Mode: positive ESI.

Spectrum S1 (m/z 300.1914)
86.0970 , 22 [C5H12N+]
127.0868 , 5 [C6H11N2O+ (loss of C8H15NO3)]
130.0864 , 100 [C6H12NO2+ (loss of C8H14N2O2)]
155.0815 , 3
171.1131 , 3
183.1493 , 17 [C10H19N2O+ (loss of C4H7NO3)]
187.1077 , 78 [C8H15N2O3+ (loss of C6H11NO)]
203.1392 , 3
211.1441 , 6 [C11H19N2O2+ (loss of C3H7NO2)]
255.1704 , 2
300.1924 , 4 [C14H26N3O4+ (precursor)]
Interpretation: Ion C14H26N3O4+, likely [M+H]+ of C14H25N3O4; structure open. (p = 0.94). RT = 1.6 min

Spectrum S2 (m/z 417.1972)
86.0607 , 11 [C4H8NO+]
86.0970 , 100 [C5H12N+]
132.0657 , 62 [C5H10NO3+]
145.0608 , 6 [C5H9N2O3+]
173.0558 , 9 [C6H9N2O4+]
229.1548 , 3
240.1342 , 2
241.1183 , 6 [C11H17N2O4+ (loss of C6H12N2O4)]
245.1496 , 3
258.1449 , 16 [C11H20N3O4+ (loss of C6H9NO4)]
286.1397 , 10 [C12H20N3O5+ (loss of C5H9NO3)]
Interpretation: Ion C17H29N4O8+, likely [M+H]+ of C17H28N4O8; structure open. (p = 1.00). RT = 1.7 min.
Possible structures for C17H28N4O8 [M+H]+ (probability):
CCC(C)C(NC(=O)C(CC(=O)O)NC(=O)CN)C(=O)N1CC(O)CC1C(=O)O (in silico): 7%
CC(C)CC(NC(=O)CNC(=O)C(N)CC(=O)O)C(=O)N1CC(O)CC1C(=O)O (in silico): 7%
CCC(C)C(NC(=O)CNC(=O)C(N)CC(=O)O)C(=O)N1CC(O)CC1C(=O)O (in silico): 4%
none of these: 82%

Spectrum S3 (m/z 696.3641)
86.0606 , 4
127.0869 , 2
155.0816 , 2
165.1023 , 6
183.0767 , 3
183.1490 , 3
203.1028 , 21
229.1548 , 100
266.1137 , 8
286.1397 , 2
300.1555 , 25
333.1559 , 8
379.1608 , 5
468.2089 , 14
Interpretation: No annotation. RT = 1.7 min

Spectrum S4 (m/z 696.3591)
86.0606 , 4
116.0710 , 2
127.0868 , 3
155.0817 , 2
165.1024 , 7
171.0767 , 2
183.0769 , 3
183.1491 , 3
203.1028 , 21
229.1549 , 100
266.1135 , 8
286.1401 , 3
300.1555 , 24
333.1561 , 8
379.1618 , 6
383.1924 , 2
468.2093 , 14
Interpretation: No annotation. RT = 1.7 min

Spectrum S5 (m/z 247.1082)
86.0970 , 3
102.0554 , 8 [C4H8NO2+ (loss of C9H7NO)]
114.0553 , 3
120.0810 , 6 [C8H10N+ (loss of C5H5NO3)]
130.0652 , 10 [C9H8N+ (loss of C4H7NO3)]
158.0601 , 45 [C10H8NO+ (loss of C3H7NO2)]
160.0757 , 8 [C10H10NO+ (loss of C3H5NO2)]
175.0866 , 5 [C10H11N2O+ (loss of C3H4O2)]
183.1131 , 2
201.1023 , 100 [C12H13N2O+ (loss of CH2O2)]
204.0655 , 2
247.1078 , 78 [C13H15N2O3+ (precursor)]
Interpretation: Ion C13H15N2O3+, likely [M+H]+ of C13H14N2O3; structure open. (p = 0.86). RT = 1.8 min

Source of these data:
Species: Alteromonas
MS platform: Q Exactive
Extract: PPL SPE, acidified to pH 2
Genotype: wild type
Medium: iron-supplemented medium
Method: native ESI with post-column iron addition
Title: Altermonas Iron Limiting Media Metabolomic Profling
